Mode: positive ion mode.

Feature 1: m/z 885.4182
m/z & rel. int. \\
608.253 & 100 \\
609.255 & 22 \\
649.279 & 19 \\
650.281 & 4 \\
Unknown. It comes off at 441 s.

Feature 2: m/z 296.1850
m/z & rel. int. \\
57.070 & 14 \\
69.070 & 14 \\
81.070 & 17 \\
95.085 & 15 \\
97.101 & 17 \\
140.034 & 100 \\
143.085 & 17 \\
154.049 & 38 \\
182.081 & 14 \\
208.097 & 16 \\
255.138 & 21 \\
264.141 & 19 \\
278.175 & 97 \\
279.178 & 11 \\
Composition C16H26NO4+; not identified further. It comes off at 441 s.
Annotated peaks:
- m/z 57.070 C4H9+
- m/z 69.070 C5H9+
- m/z 81.070 C6H9+
- m/z 95.085 C7H11+
- m/z 97.101 C7H13+
- m/z 140.034 C6H6NO3+
- m/z 143.085 C11H11+
- m/z 154.049 C7H8NO3+
- m/z 182.081 C9H12NO3+
- m/z 208.097 C11H14NO3+ (loss of C5H12O)
- m/z 278.175 C16H24NO3+ (loss of H2O)

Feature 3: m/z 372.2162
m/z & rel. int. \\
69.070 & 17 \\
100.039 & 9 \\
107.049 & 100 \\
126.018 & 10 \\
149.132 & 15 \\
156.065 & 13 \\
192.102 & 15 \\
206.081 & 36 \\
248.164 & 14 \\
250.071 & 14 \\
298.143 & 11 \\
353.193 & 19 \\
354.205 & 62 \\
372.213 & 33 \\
Composition C22H30NO4+; not identified further. It comes off at 442 s.
Annotated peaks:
- m/z 69.070 C5H9+
- m/z 100.039 C4H6NO2+
- m/z 107.049 C7H7O+
- m/z 126.018 C5H4NO3+
- m/z 149.132 C11H17+
- m/z 156.065 C7H10NO3+
- m/z 192.102 C11H14NO2+
- m/z 206.081 C11H12NO3+
- m/z 248.164 C15H22NO2+
- m/z 298.143 C18H20NO3+ (loss of C4H10O)
- m/z 354.205 C22H28NO3+ (loss of H2O)
- m/z 372.213 C22H30NO4+ (precursor)

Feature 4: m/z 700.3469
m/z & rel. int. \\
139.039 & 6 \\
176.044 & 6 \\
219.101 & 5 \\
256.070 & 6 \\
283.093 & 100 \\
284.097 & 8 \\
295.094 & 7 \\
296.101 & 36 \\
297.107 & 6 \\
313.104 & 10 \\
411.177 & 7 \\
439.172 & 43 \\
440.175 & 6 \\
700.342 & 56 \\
No confident match or formula. It comes off at 442 s.

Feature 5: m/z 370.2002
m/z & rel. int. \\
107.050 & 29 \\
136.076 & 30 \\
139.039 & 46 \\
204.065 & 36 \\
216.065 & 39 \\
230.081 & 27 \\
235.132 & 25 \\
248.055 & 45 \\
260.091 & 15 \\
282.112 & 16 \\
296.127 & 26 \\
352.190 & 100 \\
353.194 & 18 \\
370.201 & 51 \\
Composition C22H28NO4+; not identified further. It comes off at 443 s.
Annotated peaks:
- m/z 136.076 C8H10NO+
- m/z 139.039 C7H7O3+
- m/z 204.065 C11H10NO3+
- m/z 216.065 C12H10NO3+
- m/z 230.081 C13H12NO3+
- m/z 235.132 C14H19O3+
- m/z 260.091 C14H14NO4+
- m/z 282.112 C17H16NO3+ (loss of C5H12O)
- m/z 296.127 C18H18NO3+ (loss of C4H10O)
- m/z 352.190 C22H26NO3+ (loss of H2O)
- m/z 370.201 C22H28NO4+ (precursor)

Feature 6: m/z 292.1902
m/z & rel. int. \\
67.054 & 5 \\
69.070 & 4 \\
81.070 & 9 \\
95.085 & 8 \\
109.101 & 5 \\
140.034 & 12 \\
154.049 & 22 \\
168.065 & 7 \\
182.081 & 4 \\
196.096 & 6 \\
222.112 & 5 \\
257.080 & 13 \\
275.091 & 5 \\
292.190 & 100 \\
Likely formula C17H25NO3 ([M+H]+, ion C17H26NO3+). It comes off at 443 s.
Structure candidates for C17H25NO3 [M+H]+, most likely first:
- 0.22 Fusaricide, CCC1Oc2ccn(O)c(=O)c2C2C(C)CC(C)CC12C
- 0.03 Chromenopyridin A, COn1ccc2c(c1=O)C1C(C)CC(C)CC1(C)C(C)O2
- 0.03 CCC1CC(C)CC2(C)C(C)Oc3ccn(O)c(=O)c3C12 (in silico)
- 0.72 something else
Annotated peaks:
- m/z 67.054 C5H7+
- m/z 69.070 C5H9+
- m/z 81.070 C6H9+
- m/z 95.085 C7H11+
- m/z 109.101 C8H13+
- m/z 140.034 C6H6NO3+
- m/z 154.049 C7H8NO3+
- m/z 168.065 C8H10NO3+
- m/z 182.081 C9H12NO3+
- m/z 196.096 C10H14NO3+ (loss of C7H12)
- m/z 222.112 C12H16NO3+ (loss of C5H10)
- m/z 292.190 C17H26NO3+ (precursor)

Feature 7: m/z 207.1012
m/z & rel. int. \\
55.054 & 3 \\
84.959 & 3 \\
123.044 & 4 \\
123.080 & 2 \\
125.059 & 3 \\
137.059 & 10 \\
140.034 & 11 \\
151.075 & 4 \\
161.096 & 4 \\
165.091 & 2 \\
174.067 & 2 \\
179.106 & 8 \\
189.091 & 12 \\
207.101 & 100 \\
Composition C12H15O3+; not identified further. It comes off at 443 s.
Annotated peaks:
- m/z 55.054 C4H7+
- m/z 123.044 C7H7O2+ (loss of C5H8O)
- m/z 123.080 C8H11O+ (loss of C4H4O2)
- m/z 125.059 C7H9O2+ (loss of C5H6O)
- m/z 137.059 C8H9O2+ (loss of C4H6O)
- m/z 151.075 C9H11O2+ (loss of C3H4O)
- m/z 161.096 C11H13O+ (loss of CH2O2)
- m/z 165.091 C10H13O2+ (loss of C2H2O)
- m/z 174.067 C11H10O2+•
- m/z 179.106 C11H15O2+ (loss of CO)
- m/z 189.091 C12H13O2+ (loss of H2O)
- m/z 207.101 C12H15O3+ (precursor)

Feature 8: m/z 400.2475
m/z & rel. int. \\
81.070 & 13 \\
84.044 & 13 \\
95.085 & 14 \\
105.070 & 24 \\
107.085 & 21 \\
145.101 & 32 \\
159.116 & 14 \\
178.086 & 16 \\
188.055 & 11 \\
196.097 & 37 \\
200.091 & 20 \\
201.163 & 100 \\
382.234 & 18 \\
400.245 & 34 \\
Level 3: C24H33NO4 | [M+H]+ | Altersetin or isomer | CC=CC=CC1C=CC2CC(C)CCC2C1(C)C(O)=C1C(=O)C(C(C)O)N=C1O Alternative with the same formula: CC=CC=CC1C=CC2CC(C)CCC2C1(C)C(=O)c1c(O)[nH]c(C(C)O)c1O. It comes off at 443 s.
Annotated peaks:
- m/z 81.070 C6H9+
- m/z 84.044 C4H6NO+
- m/z 95.085 C7H11+
- m/z 105.070 C8H9+
- m/z 107.085 C8H11+
- m/z 145.101 C11H13+
- m/z 159.116 C12H15+
- m/z 178.086 C10H12NO2+
- m/z 196.097 C10H14NO3+
- m/z 201.163 C15H21+
- m/z 400.245 C24H34NO4+ (precursor)

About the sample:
Species named by the depositors: Alternaria
Acquired on: Q Exactive
Study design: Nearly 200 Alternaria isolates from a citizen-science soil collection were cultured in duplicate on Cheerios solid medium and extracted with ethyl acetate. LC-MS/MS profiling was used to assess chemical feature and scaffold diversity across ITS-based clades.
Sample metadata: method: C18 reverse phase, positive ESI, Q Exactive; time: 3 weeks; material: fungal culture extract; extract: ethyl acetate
Dataset: Chemical and Genetic Fungal Diversity
